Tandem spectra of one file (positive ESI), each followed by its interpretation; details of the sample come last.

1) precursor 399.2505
55.0547 <37> "C4H7+" / 57.0704 <100> "C4H9+" / 58.9405 <4> / 59.0496 <8> "C3H7O+" / 83.0858 <50> "C6H11+" / 97.1318 <7> / 98.9840 <28> "H4O4P+" / 101.0959 <55> "C6H13O+"
111.8545 <6> / 143.0101 <13> "C2H8O5P+" / 148.8214 <7> / 199.0729 <95> "C6H16O5P+" / 299.1608 <34> "C12H28O6P+ loss of C6H12O"
Result: Ion formula C18H40O7P+; adduct and structure open. Class: Organic phosphoric acids and derivatives. Retention 392 s.

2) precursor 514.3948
52.0441 <4> / 57.0703 <8> "C4H9+" / 71.0859 <40> "C5H11+" / 85.1013 <27> "C6H13+" / 89.0597 <100> "C4H9O2+" / 91.9106 <8> / 133.0859 <37> "C6H13O3+" / 156.9941 <5>
177.1124 <11> "C8H17O4+" / 211.8637 <5> / 404.3620 <6>
Result: Likely formula C25H52O9 ([M+NH4]+, ion C25H56NO9+). Retention 355 s.
Ranked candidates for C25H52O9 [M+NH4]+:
- 0.46 CCCCCCCCCOCCOCCOCCOCCOCCOCCOCCOCCO
- 0.03 CC(C)CCCCCCOCCOCCOCCOCCOCCOCCOCCOCCO (in silico)
- 0.51 none of these

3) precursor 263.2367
55.0546 <4> "C4H7+" / 57.0703 <19> "C4H9+" / 67.0546 <27> "C5H7+ loss of C13H24O" / 69.0701 <13> "C5H9+ loss of C13H22O" / 71.0858 <11> "C5H11+ loss of C13H20O" / 79.0543 <10> "C6H7+ loss of C12H24O" / 81.0700 <61> "C6H9+ loss of C12H22O" / 83.0855 <13> "C6H11+ loss of C12H20O"
91.0542 <10> "C7H7+ loss of C11H24O" / 93.0698 <20> "C7H9+ loss of C11H22O" / 95.0855 <54> "C7H11+ loss of C11H20O" / 97.0650 <10> "C6H9O+ loss of C12H22" / 97.1013 <6> "C7H13+ loss of C11H18O" / 99.0803 <5> "C6H11O+ loss of C12H20" / 105.0699 <13> "C8H9+ loss of C10H22O" / 107.0855 <15> "C8H11+ loss of C10H20O"
109.1012 <30> "C8H13+ loss of C10H18O" / 111.0807 <3> "C7H11O+ loss of C11H20" / 111.1169 <4> "C8H15+ loss of C10H16O" / 119.0852 <19> "C9H11+ loss of C9H20O" / 121.1013 <20> "C9H13+ loss of C9H18O" / 123.1171 <20> "C9H15+ loss of C9H16O" / 133.1012 <25> "C10H13+ loss of C8H18O" / 135.1167 <20> "C10H15+ loss of C8H16O"
137.0962 <4> "C9H13O+ loss of C9H18" / 137.1321 <6> "C10H17+ loss of C8H14O" / 147.1167 <18> "C11H15+ loss of C7H16O" / 149.1324 <13> "C11H17+ loss of C7H14O" / 151.1477 <3> "C11H19+ loss of C7H12O" / 161.1323 <13> "C12H17+ loss of C6H14O" / 163.1484 <11> "C12H19+ loss of C6H12O" / 165.1647 <3> "C12H21+ loss of C6H10O"
175.1484 <17> "C13H19+ loss of C5H12O" / 189.1646 <5> "C14H21+ loss of C4H10O" / 245.2264 <58> "C18H29+ loss of H2O" / 263.2365 <100> "precursor"
Result: Ion formula C18H31O+; adduct and structure open. Retention 414 s.

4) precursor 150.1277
69.0703 <3> "C5H9+ loss of C5H7N" / 81.0699 <8> "C6H9+ loss of C4H7N" / 90.9027 <2> / 93.0700 <3> "C7H9+ loss of C3H7N" / 95.0854 <11> "C7H11+ loss of C3H5N" / 95.0911 <3> / 107.0853 <4> "C8H11+ loss of C2H5N" / 109.0762 <5>
110.0709 <3> / 110.0835 <5> / 121.0887 <5> "C8H11N+•" / 128.0198 <2> / 133.0763 <3> / 136.9859 <2> / 150.1277 <100> "precursor"
Result: Ion formula C10H16N+; adduct and structure open. Retention 418 s.

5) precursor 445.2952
81.0699 <4> "C6H9+" / 99.0439 <6> "C5H7O2+" / 107.0856 <8> "C8H11+" / 109.1012 <7> "C8H13+" / 121.1008 <12> "C9H13+" / 133.1010 <8> "C10H13+" / 145.1009 <6> "C11H13+" / 149.0960 <6> "C10H13O+"
157.1008 <23> "C12H13+" / 159.1165 <12> "C12H15+" / 175.1112 <8> "C12H15O+" / 253.1951 <71> "C19H25+ loss of C8H16O5" / 271.2050 <100> "C19H27O+ loss of C8H14O4" / 285.8018 <5>
Result: Ion formula C27H41O5+; adduct and structure open. Retention 369 s.

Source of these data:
Source: Homo sapiens
Acquired on: Q Exactive
Study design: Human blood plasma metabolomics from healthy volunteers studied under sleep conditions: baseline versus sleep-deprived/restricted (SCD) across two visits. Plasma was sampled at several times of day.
Run details: extract: methanol-water (4:1); sampling clock time: 11:15; method: C18 positive mode Q Exactive; time: Visit2; material: blood plasma; clinical group: sleep deprivation
Study: ONR Primary - Human-Plasma
